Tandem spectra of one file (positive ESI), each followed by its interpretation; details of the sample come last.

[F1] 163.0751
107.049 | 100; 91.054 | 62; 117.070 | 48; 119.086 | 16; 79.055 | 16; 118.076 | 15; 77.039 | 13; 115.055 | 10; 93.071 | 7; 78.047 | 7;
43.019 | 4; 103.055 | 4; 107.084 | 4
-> The ion is C10H11O2+. (p = 1.00).
Fragment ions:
119.086: C9H11+ (loss of CO2)
117.070: C9H9+ (loss of CH2O2)
115.055: C9H7+ (loss of CH4O2)
107.049: C7H7O+ (loss of C3H4O)
91.054: C7H7+ (loss of C3H4O2)
79.055: C6H7+ (loss of C4H4O2)
77.039: C6H5+ (loss of C4H6O2)
43.019: C2H3O+ (loss of C8H8O)

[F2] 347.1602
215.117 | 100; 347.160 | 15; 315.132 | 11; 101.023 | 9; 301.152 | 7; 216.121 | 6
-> Ion C18H23N2O5+, likely [M+H]+ of C18H22N2O5; structure open. (p = 0.91).
Fragment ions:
347.160: precursor
215.117: C13H15N2O+ (loss of C5H8O4)
101.023: C4H5O3+

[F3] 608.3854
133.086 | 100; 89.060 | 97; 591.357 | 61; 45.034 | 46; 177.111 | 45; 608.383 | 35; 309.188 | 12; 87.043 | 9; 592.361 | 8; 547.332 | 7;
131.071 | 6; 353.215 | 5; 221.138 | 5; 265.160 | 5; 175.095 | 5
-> C26H54O14, [M+NH4]+: HO-PEG13-OH or an isomer (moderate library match). OCCOCCOCCOCCOCCOCCOCCOCCOCCOCCOCCOCCOCCO.
Fragment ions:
608.383: precursor
221.138: C10H21O5+
177.111: C8H17O4+
133.086: C6H13O3+
89.060: C4H9O2+
87.043: C4H7O2+

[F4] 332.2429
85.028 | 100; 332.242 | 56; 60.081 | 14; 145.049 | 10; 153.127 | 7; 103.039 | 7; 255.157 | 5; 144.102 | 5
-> Lipid: CAR 10:0;O (C17H33NO5, [M+H]+).
Fragment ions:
332.242: precursor
153.127: C10H17O+ (loss of C7H17NO4)
145.049: C6H9O4+ (loss of C11H25NO)
144.102: C7H14NO2+ (loss of C10H20O3)
103.039: C4H7O3+
85.028: C4H5O2+
60.081: C3H10N+

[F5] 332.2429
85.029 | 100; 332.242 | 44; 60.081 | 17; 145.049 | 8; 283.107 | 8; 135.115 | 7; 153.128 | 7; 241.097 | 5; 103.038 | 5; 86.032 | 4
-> Lipid: CAR 10:0;O (C17H33NO5, [M+H]+).
Fragment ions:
332.242: precursor
153.128: C10H17O+ (loss of C7H17NO4)
145.049: C6H9O4+ (loss of C11H25NO)
103.038: C4H7O3+
85.029: C4H5O2+
60.081: C3H10N+

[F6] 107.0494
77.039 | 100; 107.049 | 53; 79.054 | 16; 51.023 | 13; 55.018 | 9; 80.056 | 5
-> The ion is C7H7O+. (p = 1.00).
Fragment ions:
107.049: precursor
79.054: C6H7+ (loss of CO)
77.039: C6H5+ (loss of CH2O)
55.018: C3H3O+ (loss of C4H4)
51.023: C4H3+ (loss of C3H4O)

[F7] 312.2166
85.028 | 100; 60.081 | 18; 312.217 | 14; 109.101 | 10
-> [M+H]+ of CAR 10:2, C17H29NO4 (rule-based lipid annotation).
Fragment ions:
312.217: precursor
109.101: C8H13+
85.028: C4H5O2+
60.081: C3H10N+

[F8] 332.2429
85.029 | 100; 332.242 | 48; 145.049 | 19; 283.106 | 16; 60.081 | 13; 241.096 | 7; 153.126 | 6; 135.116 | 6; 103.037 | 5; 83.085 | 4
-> CAR 10:0;O, C17H33NO5, [M+H]+; acylcarnitine by its class-specific fragments.
Fragment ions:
332.242: precursor
153.126: C10H17O+ (loss of C7H17NO4)
145.049: C6H9O4+ (loss of C11H25NO)
135.116: C10H15+ (loss of C7H19NO5)
85.029: C4H5O2+
83.085: C6H11+
60.081: C3H10N+

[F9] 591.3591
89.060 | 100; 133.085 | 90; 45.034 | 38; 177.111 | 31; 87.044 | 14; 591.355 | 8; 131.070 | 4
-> Best structure, with high confidence: HO-PEG13-OH, OCCOCCOCCOCCOCCOCCOCCOCCOCCOCCOCCOCCOCCO (C26H54O14, [M+H]+). Likely class: Organooxygen compounds. (p = 0.95).
Possible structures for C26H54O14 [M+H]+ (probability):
HO-PEG13-OH, OCCOCCOCCOCCOCCOCCOCCOCCOCCOCCOCCOCCOCCO: 0.95
none of these: 0.05
Fragment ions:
591.355: precursor
177.111: C8H17O4+ (piece *CCOCCOCCOCCO)
133.085: C6H13O3+ (piece *CCOCCOCCO)
131.070: C6H11O3+
89.060: C4H9O2+ (piece *CCOCCO)
87.044: C4H7O2+
45.034: C2H5O+

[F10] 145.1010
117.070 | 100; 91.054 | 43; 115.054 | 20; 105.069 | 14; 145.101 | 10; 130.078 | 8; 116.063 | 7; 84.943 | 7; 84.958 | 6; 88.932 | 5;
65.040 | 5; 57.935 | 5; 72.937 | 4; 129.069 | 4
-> The ion is C11H13+. (p = 1.00).
Fragment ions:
145.101: precursor
117.070: C9H9+ (loss of C2H4)
115.054: C9H7+ (loss of C2H6)
105.069: C8H9+ (loss of C3H4)
91.054: C7H7+ (loss of C4H6)

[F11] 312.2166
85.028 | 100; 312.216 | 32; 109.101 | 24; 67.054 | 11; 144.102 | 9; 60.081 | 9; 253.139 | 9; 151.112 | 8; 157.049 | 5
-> The ion is C17H30NO4+. Likely class: Fatty Acyls. (p = 1.00).
Fragment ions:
312.216: precursor
157.049: C7H9O4+ (loss of C10H21N)
151.112: C10H15O+ (loss of C7H15NO3)
144.102: C7H14NO2+ (loss of C10H16O2)
109.101: C8H13+
85.028: C4H5O2+
67.054: C5H7+
60.081: C3H10N+

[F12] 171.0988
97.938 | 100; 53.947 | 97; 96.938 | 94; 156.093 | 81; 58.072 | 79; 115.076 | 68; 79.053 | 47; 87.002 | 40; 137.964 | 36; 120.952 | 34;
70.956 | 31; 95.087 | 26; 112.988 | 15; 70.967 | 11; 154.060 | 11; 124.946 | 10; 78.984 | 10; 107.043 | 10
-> No annotation.

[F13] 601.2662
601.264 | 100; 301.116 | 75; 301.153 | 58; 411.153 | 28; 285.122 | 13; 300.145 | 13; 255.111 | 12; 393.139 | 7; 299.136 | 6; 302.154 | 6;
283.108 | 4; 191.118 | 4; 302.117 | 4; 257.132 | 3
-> Ion C33H37N4O7+, likely [M+H]+ of C33H36N4O7; structure open. Likely class: Tetrapyrroles and derivatives. (p = 0.93).
Fragment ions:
601.264: precursor
411.153: C22H23N2O6+ (loss of C11H14N2O)
393.139: C17H21N4O7+
301.153: C14H23NO6+•
301.116: C13H19NO7+•
300.145: C17H20N2O3+•
285.122: C16H17N2O3+
283.108: C16H15N2O3+
257.132: C20H17+
191.118: C11H15N2O+

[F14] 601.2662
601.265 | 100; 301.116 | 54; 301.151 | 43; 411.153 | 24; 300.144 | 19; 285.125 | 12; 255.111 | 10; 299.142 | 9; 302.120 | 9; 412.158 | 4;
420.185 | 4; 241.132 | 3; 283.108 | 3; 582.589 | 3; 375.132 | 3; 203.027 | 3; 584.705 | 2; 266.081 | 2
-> Ion C33H37N4O7+, likely [M+H]+ of C33H36N4O7; structure open. Likely class: Tetrapyrroles and derivatives. (p = 0.92).
Fragment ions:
601.265: precursor
411.153: C22H23N2O6+ (loss of C11H14N2O)
375.132: C22H19N2O4+
301.116: C16H17N2O4+
300.144: C14H22NO6+
299.142: C22H19O+
285.125: C19H15N3+•
283.108: C16H15N2O3+
266.081: C16H12NO3+
255.111: C15H15N2O2+

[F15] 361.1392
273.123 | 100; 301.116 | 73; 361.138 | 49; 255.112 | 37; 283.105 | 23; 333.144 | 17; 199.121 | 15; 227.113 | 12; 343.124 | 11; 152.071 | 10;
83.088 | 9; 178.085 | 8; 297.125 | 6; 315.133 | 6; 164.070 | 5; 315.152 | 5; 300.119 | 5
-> Ion C18H21N2O6+, likely [M+H]+ of C18H20N2O6; structure open. (p = 0.94).
Possible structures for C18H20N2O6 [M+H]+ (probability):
CC1=C(CCC(=O)O)C(=Cc2[nH]c(C=O)c(C)c2CCC(=O)O)NC1=O (in silico): 0.09
Cc1c(-c2[nH]c(C=O)c(CCC(=O)O)c2C)[nH]c(C=O)c1CCC(=O)O (in silico): 0.03
Cc1c(C=O)[nH]c(-c2[nH]c(C=O)c(C)c2CCC(=O)O)c1CCC(=O)O (in silico): 0.03
none of these: 0.85
Fragment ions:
361.138: precursor
333.144: C17H21N2O5+ (loss of CO)
315.133: C17H19N2O4+ (loss of CH2O2)
301.116: C16H17N2O4+ (loss of C2H4O2)
283.105: C13H17NO6+•
273.123: C15H17N2O3+ (loss of C3H4O3)
255.112: C15H15N2O2+ (loss of C3H6O4)
178.085: C10H12NO2+ (loss of C8H9NO4)
164.070: C9H10NO2+ (loss of C9H11NO4)
152.071: C8H10NO2+

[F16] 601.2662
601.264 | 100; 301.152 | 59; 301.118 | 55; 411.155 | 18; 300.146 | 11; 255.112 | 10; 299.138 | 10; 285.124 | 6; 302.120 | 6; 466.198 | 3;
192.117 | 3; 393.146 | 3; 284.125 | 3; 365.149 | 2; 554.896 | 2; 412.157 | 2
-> Ion C33H37N4O7+, likely [M+H]+ of C33H36N4O7; structure open. Likely class: Tetrapyrroles and derivatives. (p = 0.92).
Fragment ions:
601.264: precursor
411.155: C22H23N2O6+ (loss of C11H14N2O)
365.149: C21H21N2O4+
301.152: C14H23NO6+•
301.118: C16H17N2O4+
300.146: C17H20N2O3+•
299.138: C17H19N2O3+
255.112: C15H15N2O2+

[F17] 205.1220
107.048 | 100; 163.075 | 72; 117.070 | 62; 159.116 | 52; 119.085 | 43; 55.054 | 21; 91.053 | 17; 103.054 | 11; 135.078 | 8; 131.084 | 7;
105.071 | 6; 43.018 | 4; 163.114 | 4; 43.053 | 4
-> The ion is C13H17O2+. Likely class: Phenylpropanoic acids. (p = 1.00).
Fragment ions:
163.075: C10H11O2+ (loss of C3H6)
159.116: C12H15+ (loss of CH2O2)
119.085: C9H11+ (loss of C4H6O2)
117.070: C9H9+ (loss of C4H8O2)
107.048: C7H7O+ (loss of C6H10O)
103.054: C8H7+ (loss of C5H10O2)
91.053: C7H7+ (loss of C6H10O2)
55.054: C4H7+ (loss of C9H10O2)
43.053: C3H7+ (loss of C10H10O2)
43.018: C2H3O+ (loss of C11H14O)

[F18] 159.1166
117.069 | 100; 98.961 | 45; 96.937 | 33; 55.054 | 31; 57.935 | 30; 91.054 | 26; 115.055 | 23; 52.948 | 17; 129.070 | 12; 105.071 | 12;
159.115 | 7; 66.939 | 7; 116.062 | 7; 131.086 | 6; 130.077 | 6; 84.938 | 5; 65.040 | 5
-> The ion is C12H15+. (p = 0.99).
Fragment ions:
159.115: precursor
131.086: C10H11+ (loss of C2H4)
129.070: C10H9+ (loss of C2H6)
117.069: C9H9+ (loss of C3H6)
115.055: C9H7+ (loss of C3H8)
105.071: C8H9+ (loss of C4H6)
91.054: C7H7+ (loss of C5H8)
55.054: C4H7+ (loss of C8H8)

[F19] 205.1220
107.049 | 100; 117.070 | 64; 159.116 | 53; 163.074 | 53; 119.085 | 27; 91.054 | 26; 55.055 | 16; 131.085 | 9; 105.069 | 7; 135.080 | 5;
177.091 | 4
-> The ion is C13H17O2+. Likely class: Phenylpropanoic acids. (p = 1.00).
Fragment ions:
177.091: C11H13O2+ (loss of C2H4)
163.074: C10H11O2+ (loss of C3H6)
159.116: C12H15+ (loss of CH2O2)
135.080: C9H11O+ (loss of C4H6O)
131.085: C10H11+ (loss of C3H6O2)
119.085: C9H11+ (loss of C4H6O2)
117.070: C9H9+ (loss of C4H8O2)
107.049: C7H7O+ (loss of C6H10O)
105.069: C8H9+ (loss of C5H8O2)
91.054: C7H7+ (loss of C6H10O2)
55.055: C4H7+ (loss of C9H10O2)

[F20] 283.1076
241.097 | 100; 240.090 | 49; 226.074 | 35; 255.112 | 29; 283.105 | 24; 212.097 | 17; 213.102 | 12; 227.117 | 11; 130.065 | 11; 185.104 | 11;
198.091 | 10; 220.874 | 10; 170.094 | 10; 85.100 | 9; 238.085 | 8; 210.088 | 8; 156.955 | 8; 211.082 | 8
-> The ion is C16H15N2O3+. (p = 0.92).
Fragment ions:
283.105: precursor
255.112: C15H15N2O2+ (loss of CO)
241.097: C14H13N2O2+ (loss of C2H2O)
240.090: C14H12N2O2+•
238.085: C15H12NO2+ (loss of CH3NO)
227.117: C14H15N2O+ (loss of C2O2)
226.074: C13H10N2O2+•
213.102: C13H13N2O+ (loss of C3H2O2)
198.091: C13H12NO+ (loss of C3H3NO2)
130.065: C9H8N+ (loss of C7H7NO3)

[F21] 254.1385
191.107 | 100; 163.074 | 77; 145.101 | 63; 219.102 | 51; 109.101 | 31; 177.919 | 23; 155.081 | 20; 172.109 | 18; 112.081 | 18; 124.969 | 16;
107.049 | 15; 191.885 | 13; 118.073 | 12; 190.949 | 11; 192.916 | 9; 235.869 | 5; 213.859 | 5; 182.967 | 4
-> Best structure, with high confidence: Ibuprofen carboxy acid, CC(Cc1ccc(C(C)C(=O)O)cc1)C(=O)O (C13H16O4, [M+NH4]+). Likely class: Phenylpropanoic acids. (p = 0.94).
Possible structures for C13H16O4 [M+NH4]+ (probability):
Ibuprofen carboxy acid, CC(Cc1ccc(C(C)C(=O)O)cc1)C(=O)O: 0.94
none of these: 0.06
Fragment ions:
219.102: C13H15O3+ (loss of H2O + NH3)
191.107: C12H15O2+ (loss of CH5NO2)
163.074: C10H11O2+ (loss of C3H9NO2)
145.101: C11H13+ (loss of C2H7NO4)
109.101: C8H13+ (loss of C5H7NO4)
107.049: C7H7O+ (loss of C6H13NO3)

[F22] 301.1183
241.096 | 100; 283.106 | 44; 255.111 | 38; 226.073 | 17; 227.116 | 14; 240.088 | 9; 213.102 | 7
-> Ion C16H17N2O4+, likely [M+H]+ of C16H16N2O4; structure open. (p = 0.90).
Possible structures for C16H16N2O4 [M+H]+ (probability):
C=CC1=C(C)C(=CC2=NC(=O)C(CCC(=O)O)=C2C)NC1=O: 0.16
none of these: 0.84
Fragment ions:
283.106: C16H15N2O3+ (loss of H2O)
241.096: C14H13N2O2+ (loss of C2H4O2)
226.073: C13H10N2O2+•
213.102: C13H13N2O+ (loss of C3H4O3)

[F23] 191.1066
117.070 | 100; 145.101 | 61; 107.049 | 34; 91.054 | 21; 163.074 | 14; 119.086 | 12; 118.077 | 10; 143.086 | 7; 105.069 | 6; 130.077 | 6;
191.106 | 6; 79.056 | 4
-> The ion is C12H15O2+. (p = 1.00).
Fragment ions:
191.106: precursor
163.074: C10H11O2+ (loss of C2H4)
145.101: C11H13+ (loss of CH2O2)
143.086: C11H11+ (loss of CH4O2)
119.086: C9H11+ (loss of C3H4O2)
117.070: C9H9+ (loss of C3H6O2)
107.049: C7H7O+ (loss of C5H8O)
91.054: C7H7+ (loss of C5H8O2)

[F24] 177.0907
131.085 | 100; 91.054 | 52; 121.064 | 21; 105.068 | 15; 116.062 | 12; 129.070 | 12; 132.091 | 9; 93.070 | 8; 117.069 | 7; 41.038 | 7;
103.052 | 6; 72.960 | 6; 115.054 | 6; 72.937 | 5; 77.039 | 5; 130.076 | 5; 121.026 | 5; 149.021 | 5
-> The ion is C11H13O2+. (p = 1.00).
Fragment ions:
131.085: C10H11+ (loss of CH2O2)
129.070: C10H9+ (loss of CH4O2)
121.064: C8H9O+ (loss of C3H4O)
117.069: C9H9+ (loss of C2H4O2)
116.062: C9H8+•
115.054: C9H7+ (loss of C2H6O2)
93.070: C7H9+ (loss of C4H4O2)
91.054: C7H7+ (loss of C4H6O2)
77.039: C6H5+ (loss of C5H8O2)
41.038: C3H5+ (loss of C8H8O2)

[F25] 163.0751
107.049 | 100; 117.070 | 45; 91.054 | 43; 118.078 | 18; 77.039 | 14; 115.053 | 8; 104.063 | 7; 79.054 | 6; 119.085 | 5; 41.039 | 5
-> The ion is C10H11O2+. (p = 1.00).
Fragment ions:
119.085: C9H11+ (loss of CO2)
118.078: C9H10+•
117.070: C9H9+ (loss of CH2O2)
115.053: C9H7+ (loss of CH4O2)
107.049: C7H7O+ (loss of C3H4O)
91.054: C7H7+ (loss of C3H4O2)
79.054: C6H7+ (loss of C4H4O2)
77.039: C6H5+ (loss of C4H6O2)
41.039: C3H5+ (loss of C7H6O2)

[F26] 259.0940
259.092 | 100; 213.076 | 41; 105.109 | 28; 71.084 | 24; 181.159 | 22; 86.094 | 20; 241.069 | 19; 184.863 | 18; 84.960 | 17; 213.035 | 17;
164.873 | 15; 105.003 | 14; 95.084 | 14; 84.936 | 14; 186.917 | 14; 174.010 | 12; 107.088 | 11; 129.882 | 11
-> Unknown.

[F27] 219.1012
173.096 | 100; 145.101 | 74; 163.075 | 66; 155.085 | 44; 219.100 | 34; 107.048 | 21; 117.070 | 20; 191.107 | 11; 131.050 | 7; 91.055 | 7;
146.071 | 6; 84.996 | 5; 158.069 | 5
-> The ion is C13H15O3+. Likely class: Phenylpropanoic acids. (p = 1.00).
Fragment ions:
219.100: precursor
191.107: C12H15O2+ (loss of CO)
173.096: C12H13O+ (loss of CH2O2)
163.075: C10H11O2+ (loss of C3H4O)
155.085: C12H11+ (loss of CH2O2 + H2O)
145.101: C11H13+ (loss of C2H2O3)
131.050: C9H7O+ (loss of C4H8O2)
117.070: C9H9+ (loss of C4H6O3)
107.048: C7H7O+ (loss of C6H8O2)
91.055: C7H7+ (loss of C6H8O3)

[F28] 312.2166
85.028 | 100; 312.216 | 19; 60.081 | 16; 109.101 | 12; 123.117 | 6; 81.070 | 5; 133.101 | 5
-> [M+H]+ of CAR 10:2, C17H29NO4 (rule-based lipid annotation). The chain is known only by its carbons and double bonds.
Fragment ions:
312.216: precursor
133.101: C10H13+ (loss of C7H17NO4)
123.117: C9H15+ (loss of C8H15NO4)
109.101: C8H13+
85.028: C4H5O2+
81.070: C6H9+
60.081: C3H10N+

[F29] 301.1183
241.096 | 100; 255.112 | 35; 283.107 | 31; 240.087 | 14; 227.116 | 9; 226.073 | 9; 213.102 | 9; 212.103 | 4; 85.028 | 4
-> Ion C16H17N2O4+, likely [M+H]+ of C16H16N2O4; structure open. (p = 0.90).
Possible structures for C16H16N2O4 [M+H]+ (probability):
C=CC1=C(C)C(=CC2=NC(=O)C(CCC(=O)O)=C2C)NC1=O: 0.16
none of these: 0.84
Fragment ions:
283.107: C16H15N2O3+ (loss of H2O)
255.112: C15H15N2O2+ (loss of CH2O2)
241.096: C14H13N2O2+ (loss of C2H4O2)
213.102: C13H13N2O+ (loss of C3H4O3)
85.028: C4H5O2+

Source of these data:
Organism or sample type: Homo sapiens
Mass spectrometer: 6545 Q-TOF LC/MS
Study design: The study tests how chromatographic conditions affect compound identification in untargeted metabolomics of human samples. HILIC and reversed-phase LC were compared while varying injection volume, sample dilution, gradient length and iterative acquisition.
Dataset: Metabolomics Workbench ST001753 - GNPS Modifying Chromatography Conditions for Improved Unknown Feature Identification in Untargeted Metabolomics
